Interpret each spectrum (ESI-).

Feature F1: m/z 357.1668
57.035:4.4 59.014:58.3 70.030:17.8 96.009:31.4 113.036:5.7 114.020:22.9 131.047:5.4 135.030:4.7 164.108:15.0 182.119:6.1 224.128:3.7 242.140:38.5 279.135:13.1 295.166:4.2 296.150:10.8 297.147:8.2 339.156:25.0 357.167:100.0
Composition C16H25N2O7-; not identified further. Energy setting: 27.5.
Peak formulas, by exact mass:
357.167 = C16H25N2O7- precursor
339.156 = C16H23N2O6- loss of H2O
297.147 = C14H21N2O5- loss of C2H4O2
296.150 = C15H22NO5- loss of CH3NO2
295.166 = C15H23N2O4- loss of CH2O3
279.135 = C14H19N2O4- loss of C2H6O3
242.140 = C12H20NO4-
224.128 = C12H18NO3-
182.119 = C10H16NO2-
164.108 = C10H14NO-
135.030 = C4H7O5-
131.047 = C4H7N2O3-
114.020 = C4H4NO3-
113.036 = C4H5N2O2-
96.009 = C4H2NO2-
70.030 = C3H4NO-
59.014 = C2H3O2-
57.035 = C3H5O-

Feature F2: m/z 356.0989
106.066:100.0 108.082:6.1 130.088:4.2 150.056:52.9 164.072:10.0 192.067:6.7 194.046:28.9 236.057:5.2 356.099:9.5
Likely formula C15H19NO9 ([M-H]-, ion C15H18NO9-). Likely class: Pyridines and derivatives. Energy setting: 27.5.
Peak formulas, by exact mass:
356.099 = C15H18NO9- precursor
236.057 = C11H10NO5-
194.046 = C9H8NO4-
192.067 = C10H10NO3-
164.072 = C9H10NO2-
150.056 = C8H8NO2-
130.088 = C6H12NO2-
108.082 = C7H10N-
106.066 = C7H8N-

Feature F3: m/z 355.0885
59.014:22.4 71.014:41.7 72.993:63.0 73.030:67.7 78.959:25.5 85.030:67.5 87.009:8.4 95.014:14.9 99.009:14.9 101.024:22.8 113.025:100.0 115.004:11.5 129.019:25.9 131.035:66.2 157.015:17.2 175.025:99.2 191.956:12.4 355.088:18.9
Likely formula C12H20O12 ([M-H]-, ion C12H19O12-). Energy setting: 27.5.
Peak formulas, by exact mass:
355.088 = C12H19O12- precursor
175.025 = C6H7O6-
157.015 = C6H5O5-
131.035 = C5H7O4-
129.019 = C5H5O4-
115.004 = C4H3O4-
113.025 = C5H5O3-
101.024 = C4H5O3-
99.009 = C4H3O3-
95.014 = C5H3O2-
87.009 = C3H3O3-
85.030 = C4H5O2-
73.030 = C3H5O2-
72.993 = C2HO3-
71.014 = C3H3O2-
59.014 = C2H3O2-

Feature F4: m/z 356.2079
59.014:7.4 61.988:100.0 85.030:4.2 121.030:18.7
Composition C18H30NO6-; not identified further. Energy setting: 27.5.
Peak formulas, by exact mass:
121.030 = C7H5O2-
85.030 = C4H5O2-
59.014 = C2H3O2-

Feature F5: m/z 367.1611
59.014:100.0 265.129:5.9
Composition C15H27O10-; not identified further. Energy setting: 27.5.
Peak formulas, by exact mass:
265.129 = C11H21O7-
59.014 = C2H3O2-

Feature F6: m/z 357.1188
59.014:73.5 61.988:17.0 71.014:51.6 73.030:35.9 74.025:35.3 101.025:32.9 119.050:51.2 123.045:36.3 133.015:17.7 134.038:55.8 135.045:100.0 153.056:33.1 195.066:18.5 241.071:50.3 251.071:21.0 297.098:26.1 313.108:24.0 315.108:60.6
Composition C16H21O9-; not identified further. Energy setting: 27.5.
Peak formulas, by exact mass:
315.108 = C14H19O8- loss of C2H2O
297.098 = C14H17O7- loss of C2H4O2
241.071 = C11H13O6-
195.066 = C10H11O4-
153.056 = C8H9O3-
135.045 = C8H7O2-
134.038 = C8H6O2-•
133.015 = C4H5O5-
123.045 = C7H7O2-
119.050 = C8H7O-
101.025 = C4H5O3-
73.030 = C3H5O2-
71.014 = C3H3O2-
59.014 = C2H3O2-

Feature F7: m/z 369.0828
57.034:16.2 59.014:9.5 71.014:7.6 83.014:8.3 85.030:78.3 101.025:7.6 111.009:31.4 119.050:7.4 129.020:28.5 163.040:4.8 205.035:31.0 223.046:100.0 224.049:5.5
Likely formula C16H18O10 ([M-H]-, ion C16H17O10-). Energy setting: 27.5.
Candidates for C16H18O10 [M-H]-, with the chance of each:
COC(C(O)C(=O)O)C(O)C(OC(=O)C=Cc1ccc(O)cc1)C(=O)O (in silico) 9%
COC(C(OC(=O)C=Cc1ccc(O)cc1)C(=O)O)C(O)C(O)C(=O)O (in silico) 4%
not listed 87%
Peak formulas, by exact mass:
223.046 = C7H11O8-
205.035 = C7H9O7-
163.040 = C9H7O3-
129.020 = C5H5O4-
119.050 = C8H7O-
111.009 = C5H3O3-
101.025 = C4H5O3-
85.030 = C4H5O2-
83.014 = C4H3O2-
71.014 = C3H3O2-
59.014 = C2H3O2-
57.034 = C3H5O-

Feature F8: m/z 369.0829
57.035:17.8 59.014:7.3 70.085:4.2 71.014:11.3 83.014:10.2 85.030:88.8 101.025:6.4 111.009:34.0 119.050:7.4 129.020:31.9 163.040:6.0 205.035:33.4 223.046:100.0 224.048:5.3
Likely formula C16H18O10 ([M-H]-, ion C16H17O10-). Energy setting: 27.5.
Candidates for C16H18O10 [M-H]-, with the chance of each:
COC(C(O)C(=O)O)C(O)C(OC(=O)C=Cc1ccc(O)cc1)C(=O)O (in silico) 9%
COC(C(OC(=O)C=Cc1ccc(O)cc1)C(=O)O)C(O)C(O)C(=O)O (in silico) 4%
not listed 87%
Peak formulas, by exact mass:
223.046 = C7H11O8-
205.035 = C7H9O7-
163.040 = C9H7O3-
129.020 = C5H5O4-
119.050 = C8H7O-
111.009 = C5H3O3-
101.025 = C4H5O3-
85.030 = C4H5O2-
83.014 = C4H3O2-
71.014 = C3H3O2-
59.014 = C2H3O2-
57.035 = C3H5O-

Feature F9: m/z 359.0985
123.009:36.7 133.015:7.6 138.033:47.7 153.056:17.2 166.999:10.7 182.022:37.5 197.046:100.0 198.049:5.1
Likely formula C15H20O10 ([M-H]-, ion C15H19O10-). Likely class: Tannins. Energy setting: 27.5.
Peak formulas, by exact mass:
197.046 = C9H9O5-
182.022 = C8H6O5-•
153.056 = C8H9O3-
138.033 = C7H6O3-•
133.015 = C4H5O5-

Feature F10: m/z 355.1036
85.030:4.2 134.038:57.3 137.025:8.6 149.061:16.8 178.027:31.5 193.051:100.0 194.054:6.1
Feruloyl Hexoside, COc1cc(C=CC(=O)OC2OC(CO)C(O)C(O)C2O)ccc1O or a close isomer (C16H20O9, [M-H]-). Likely class: Cinnamic acids and derivatives. Energy setting: 27.5.
Candidates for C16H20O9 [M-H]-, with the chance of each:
Feruloyl Hexoside, COc1cc(C=CC(=O)OC2OC(CO)C(O)C(O)C2O)ccc1O 41%
not listed 59%
Peak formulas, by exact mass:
193.051 = C10H9O4-
178.027 = C9H6O4-•
149.061 = C9H9O2-
137.025 = C7H5O3-
134.038 = C8H6O2-•
85.030 = C4H5O2-

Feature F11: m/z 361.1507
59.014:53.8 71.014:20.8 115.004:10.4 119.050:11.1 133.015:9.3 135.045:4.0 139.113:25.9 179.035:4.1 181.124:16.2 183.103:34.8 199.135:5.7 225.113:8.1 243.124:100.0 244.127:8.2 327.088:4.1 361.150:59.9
Likely formula C16H26O9 ([M-H]-, ion C16H25O9-). Energy setting: 27.5.
Peak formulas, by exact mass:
243.124 = C12H19O5-
225.113 = C12H17O4-
199.135 = C11H19O3-
183.103 = C10H15O3-
181.124 = C11H17O2-
179.035 = C9H7O4-
139.113 = C9H15O-
135.045 = C8H7O2-
133.015 = C4H5O5-
119.050 = C8H7O-
115.004 = C4H3O4-
71.014 = C3H3O2-
59.014 = C2H3O2-

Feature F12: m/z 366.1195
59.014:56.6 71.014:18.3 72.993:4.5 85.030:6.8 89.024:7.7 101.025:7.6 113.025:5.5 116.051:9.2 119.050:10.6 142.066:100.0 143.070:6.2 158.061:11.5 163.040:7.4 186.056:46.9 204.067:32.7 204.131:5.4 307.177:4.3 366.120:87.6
Likely formula C17H21NO8 ([M-H]-, ion C17H20NO8-). Likely class: Indoles and derivatives. Energy setting: 27.5.
Candidates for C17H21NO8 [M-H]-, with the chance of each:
O=C(O)C(Cc1c[nH]c2ccccc12)OC1OC(CO)C(O)C(O)C1O (in silico) 22%
O=C(OC1OC(CO)C(O)C(O)C1O)C(O)Cc1cc2ccccc2[nH]1 5%
not listed 73%
Peak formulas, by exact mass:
366.120 = C17H20NO8- precursor
204.067 = C11H10NO3-
186.056 = C11H8NO2-
163.040 = C9H7O3-
158.061 = C10H8NO-
142.066 = C10H8N-
119.050 = C8H7O-
116.051 = C8H6N-
113.025 = C5H5O3-
101.025 = C4H5O3-
89.024 = C3H5O3-
85.030 = C4H5O2-
72.993 = C2HO3-
71.014 = C3H3O2-
59.014 = C2H3O2-

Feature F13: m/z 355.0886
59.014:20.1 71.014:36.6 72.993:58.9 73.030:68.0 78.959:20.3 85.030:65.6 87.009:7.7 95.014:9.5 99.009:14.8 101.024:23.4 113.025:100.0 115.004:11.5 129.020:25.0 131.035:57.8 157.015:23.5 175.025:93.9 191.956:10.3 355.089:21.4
Likely formula C12H20O12 ([M-H]-, ion C12H19O12-). Energy setting: 27.5.
Peak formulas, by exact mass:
355.089 = C12H19O12- precursor
191.956 = C4O9-•
175.025 = C6H7O6-
157.015 = C6H5O5-
131.035 = C5H7O4-
129.020 = C5H5O4-
115.004 = C4H3O4-
113.025 = C5H5O3-
101.024 = C4H5O3-
99.009 = C4H3O3-
95.014 = C5H3O2-
87.009 = C3H3O3-
85.030 = C4H5O2-
73.030 = C3H5O2-
72.993 = C2HO3-
71.014 = C3H3O2-
59.014 = C2H3O2-

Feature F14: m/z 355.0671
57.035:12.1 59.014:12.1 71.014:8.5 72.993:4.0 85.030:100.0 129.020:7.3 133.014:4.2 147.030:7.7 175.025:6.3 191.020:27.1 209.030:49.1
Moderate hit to Coumaroyl + C6H9O8, O=C(C=Cc1ccc(O)cc1)OC(C(=O)O)C(O)C(O)C(O)C(=O)O; C15H16O10 as [M-H]-. The formula is firmer than the structure. Belongs to Organic oxygen compounds > Organooxygen compounds. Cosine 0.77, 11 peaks. Energy setting: 27.5.
Peak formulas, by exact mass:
209.030 = C6H9O8-
191.020 = C6H7O7-
147.030 = C5H7O5-
85.030 = C4H5O2-
71.014 = C3H3O2-
59.014 = C2H3O2-

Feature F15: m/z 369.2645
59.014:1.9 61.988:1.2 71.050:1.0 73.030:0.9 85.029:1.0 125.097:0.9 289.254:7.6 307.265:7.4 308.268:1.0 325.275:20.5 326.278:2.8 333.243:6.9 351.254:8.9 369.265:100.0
Likely formula C21H38O5 ([M-H]-, ion C21H37O5-). Likely class: Fatty Acyls. Energy setting: 27.5.
Candidates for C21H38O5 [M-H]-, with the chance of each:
11-oxohenicosanedioic acid, O=C(O)CCCCCCCCCC(=O)CCCCCCCCCC(=O)O 6%
4,4,14,14-tetramethyl-9-oxoheptadecanedioic acid, CC(C)(CCCCC(=O)CCCCC(C)(C)CCC(=O)O)CCC(=O)O 3%
CC(C)(CCCCC(O)CCCCC1(CCC(=O)O)CC1)CCC(=O)O 3%
not listed 88%
Peak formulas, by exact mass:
369.265 = C21H37O5- precursor
351.254 = C21H35O4- loss of H2O
333.243 = C21H33O3- loss of 2 H2O
325.275 = C20H37O3- loss of CO2
307.265 = C20H35O2- loss of CH2O3
289.254 = C20H33O- loss of CH4O4
125.097 = C8H13O-
85.029 = C4H5O2-
73.030 = C3H5O2-
71.050 = C4H7O-
59.014 = C2H3O2-

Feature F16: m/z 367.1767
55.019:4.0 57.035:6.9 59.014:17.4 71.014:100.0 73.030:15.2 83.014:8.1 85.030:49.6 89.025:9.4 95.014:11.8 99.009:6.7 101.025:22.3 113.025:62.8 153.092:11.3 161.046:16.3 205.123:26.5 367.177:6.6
Likely formula C19H28O7 ([M-H]-, ion C19H27O7-). Energy setting: 27.5.
Peak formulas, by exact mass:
367.177 = C19H27O7- precursor
205.123 = C13H17O2-
161.046 = C6H9O5-
153.092 = C9H13O2-
113.025 = C5H5O3-
101.025 = C4H5O3-
99.009 = C4H3O3-
95.014 = C5H3O2-
89.025 = C3H5O3-
85.030 = C4H5O2-
83.014 = C4H3O2-
73.030 = C3H5O2-
71.014 = C3H3O2-
59.014 = C2H3O2-
57.035 = C3H5O-
55.019 = C3H3O-

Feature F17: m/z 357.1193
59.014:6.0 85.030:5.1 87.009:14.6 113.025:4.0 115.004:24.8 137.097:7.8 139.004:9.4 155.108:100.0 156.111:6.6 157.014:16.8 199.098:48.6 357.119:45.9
Likely formula C16H22O9 ([M-H]-, ion C16H21O9-). Energy setting: 27.5.
Peak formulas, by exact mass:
357.119 = C16H21O9- precursor
199.098 = C10H15O4-
157.014 = C6H5O5-
155.108 = C9H15O2-
137.097 = C9H13O-
115.004 = C4H3O4-
113.025 = C5H5O3-
87.009 = C3H3O3-
85.030 = C4H5O2-
59.014 = C2H3O2-

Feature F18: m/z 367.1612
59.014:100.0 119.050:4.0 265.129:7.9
Composition C15H27O10-; not identified further. Energy setting: 27.5.
Candidates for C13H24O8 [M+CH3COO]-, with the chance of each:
CC(=O)OC(C)CC(C)OC1OC(CO)C(O)C(O)C1O (in silico) 9%
CC(=O)OCC1OC(OC(C)CC(C)O)C(O)C(O)C1O (in silico) 5%
not listed 86%
Peak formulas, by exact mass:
265.129 = C11H21O7-
119.050 = C8H7O-
59.014 = C2H3O2-

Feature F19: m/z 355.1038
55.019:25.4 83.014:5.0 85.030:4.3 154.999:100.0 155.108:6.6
Likely formula C16H20O9 ([M-H]-, ion C16H19O9-). Energy setting: 27.5.
Peak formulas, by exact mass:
155.108 = C9H15O2-
85.030 = C4H5O2-
83.014 = C4H3O2-
55.019 = C3H3O-

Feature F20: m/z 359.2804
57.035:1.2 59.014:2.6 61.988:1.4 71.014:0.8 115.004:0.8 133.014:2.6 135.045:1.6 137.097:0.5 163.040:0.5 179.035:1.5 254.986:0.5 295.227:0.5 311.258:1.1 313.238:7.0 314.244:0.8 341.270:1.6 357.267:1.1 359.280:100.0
Composition C20H39O5-; not identified further. Energy setting: 27.5.
Peak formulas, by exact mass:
359.280 = C20H39O5- precursor
341.270 = C20H37O4- loss of H2O
313.238 = C18H33O4- loss of C2H6O
295.227 = C18H31O3- loss of C2H8O2
137.097 = C9H13O-
135.045 = C8H7O2-
133.014 = C4H5O5-
115.004 = C4H3O4-
71.014 = C3H3O2-
59.014 = C2H3O2-
57.035 = C3H5O-

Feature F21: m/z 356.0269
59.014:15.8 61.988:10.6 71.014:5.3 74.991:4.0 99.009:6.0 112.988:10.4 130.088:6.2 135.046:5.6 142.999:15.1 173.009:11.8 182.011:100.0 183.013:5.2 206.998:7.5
Formula only (level 4): ion C14H14NO6S2-; adduct uncertain. Energy setting: 27.5.
Peak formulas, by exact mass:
206.998 = C6H7O6S-
142.999 = C5H3O5-
135.046 = C8H7O2-
112.988 = C4HO4-
99.009 = C4H3O3-
74.991 = C2H3OS-
71.014 = C3H3O2-
59.014 = C2H3O2-

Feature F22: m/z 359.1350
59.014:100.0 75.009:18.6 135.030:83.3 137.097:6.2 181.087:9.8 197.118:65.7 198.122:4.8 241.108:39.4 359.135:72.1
Likely formula C16H24O9 ([M-H]-, ion C16H23O9-). Energy setting: 27.5.
Peak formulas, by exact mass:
359.135 = C16H23O9- precursor
241.108 = C12H17O5-
197.118 = C11H17O3-
181.087 = C10H13O3-
137.097 = C9H13O-
135.030 = C4H7O5-
75.009 = C2H3O3-
59.014 = C2H3O2-

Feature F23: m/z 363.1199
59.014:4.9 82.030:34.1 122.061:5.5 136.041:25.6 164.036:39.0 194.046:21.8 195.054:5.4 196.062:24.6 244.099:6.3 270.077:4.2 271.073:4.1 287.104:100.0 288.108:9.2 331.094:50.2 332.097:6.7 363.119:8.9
Likely formula C17H20N2O7 ([M-H]-, ion C17H19N2O7-). Energy setting: 27.5.
Peak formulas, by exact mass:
363.119 = C17H19N2O7- precursor
331.094 = C16H15N2O6- loss of CH4O
287.104 = C15H15N2O4- loss of C2H4O3
271.073 = C14H11N2O4- loss of C3H8O3
270.077 = C15H12NO4- loss of C2H7NO3
244.099 = C14H14NO3-
196.062 = C9H10NO4-
194.046 = C9H8NO4-
164.036 = C8H6NO3-
136.041 = C7H6NO2-
122.061 = C7H8NO-
82.030 = C4H4NO-
59.014 = C2H3O2-

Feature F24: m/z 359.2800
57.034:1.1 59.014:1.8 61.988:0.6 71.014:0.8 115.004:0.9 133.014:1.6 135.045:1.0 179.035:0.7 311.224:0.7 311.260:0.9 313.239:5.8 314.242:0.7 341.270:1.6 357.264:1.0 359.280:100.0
Composition C20H39O5-; not identified further. Energy setting: 27.5.
Peak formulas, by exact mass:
359.280 = C20H39O5- precursor
341.270 = C20H37O4- loss of H2O
313.239 = C18H33O4- loss of C2H6O
311.260 = C19H35O3- loss of CH4O2
311.224 = C18H31O4- loss of C2H8O
135.045 = C8H7O2-
133.014 = C4H5O5-
115.004 = C4H3O4-
71.014 = C3H3O2-
59.014 = C2H3O2-
57.034 = C3H5O-

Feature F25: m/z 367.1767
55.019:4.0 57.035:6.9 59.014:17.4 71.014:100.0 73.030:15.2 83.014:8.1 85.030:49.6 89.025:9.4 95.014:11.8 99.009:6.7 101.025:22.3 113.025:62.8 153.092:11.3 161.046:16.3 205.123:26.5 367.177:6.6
Likely formula C19H28O7 ([M-H]-, ion C19H27O7-). Energy setting: 27.5.
Peak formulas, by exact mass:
367.177 = C19H27O7- precursor
205.123 = C13H17O2-
161.046 = C6H9O5-
153.092 = C9H13O2-
113.025 = C5H5O3-
101.025 = C4H5O3-
99.009 = C4H3O3-
95.014 = C5H3O2-
89.025 = C3H5O3-
85.030 = C4H5O2-
83.014 = C4H3O2-
73.030 = C3H5O2-
71.014 = C3H3O2-
59.014 = C2H3O2-
57.035 = C3H5O-
55.019 = C3H3O-

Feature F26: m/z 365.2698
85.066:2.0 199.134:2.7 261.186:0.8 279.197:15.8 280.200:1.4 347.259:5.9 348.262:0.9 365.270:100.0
Composition C22H37O4-; not identified further. Energy setting: 27.5.
Peak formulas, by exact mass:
365.270 = C22H37O4- precursor
347.259 = C22H35O3- loss of H2O
279.197 = C17H27O3- loss of C5H10O
261.186 = C17H25O2-
199.134 = C11H19O3-
85.066 = C5H9O-

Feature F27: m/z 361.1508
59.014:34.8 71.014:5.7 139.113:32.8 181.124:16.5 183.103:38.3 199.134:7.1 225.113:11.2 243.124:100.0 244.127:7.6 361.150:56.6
Likely formula C16H26O9 ([M-H]-, ion C16H25O9-). Energy setting: 27.5.
Peak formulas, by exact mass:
361.150 = C16H25O9- precursor
243.124 = C12H19O5-
225.113 = C12H17O4-
199.134 = C11H19O3-
183.103 = C10H15O3-
181.124 = C11H17O2-
139.113 = C9H15O-
71.014 = C3H3O2-
59.014 = C2H3O2-

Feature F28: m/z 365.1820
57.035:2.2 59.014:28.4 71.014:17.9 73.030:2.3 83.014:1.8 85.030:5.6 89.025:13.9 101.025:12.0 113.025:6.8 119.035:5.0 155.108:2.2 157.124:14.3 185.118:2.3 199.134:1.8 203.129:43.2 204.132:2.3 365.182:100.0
Likely formula C16H30O9 ([M-H]-, ion C16H29O9-). Energy setting: 27.5.
Peak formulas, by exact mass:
365.182 = C16H29O9- precursor
203.129 = C10H19O4-
199.134 = C11H19O3-
185.118 = C10H17O3-
157.124 = C9H17O2-
155.108 = C9H15O2-
119.035 = C4H7O4-
113.025 = C5H5O3-
101.025 = C4H5O3-
89.025 = C3H5O3-
85.030 = C4H5O2-
83.014 = C4H3O2-
73.030 = C3H5O2-
71.014 = C3H3O2-
59.014 = C2H3O2-
57.035 = C3H5O-

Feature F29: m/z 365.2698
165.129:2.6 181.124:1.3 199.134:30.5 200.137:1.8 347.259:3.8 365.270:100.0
Composition C22H37O4-; not identified further. Energy setting: 27.5.
Peak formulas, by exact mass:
365.270 = C22H37O4- precursor
347.259 = C22H35O3- loss of H2O
199.134 = C11H19O3-
181.124 = C11H17O2-
165.129 = C11H17O-

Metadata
Study organism: Carica papaya
Acquired on: Q Exactive
Project: Reference metabolome of Carica papaya, several tissues, redundant spectra removed
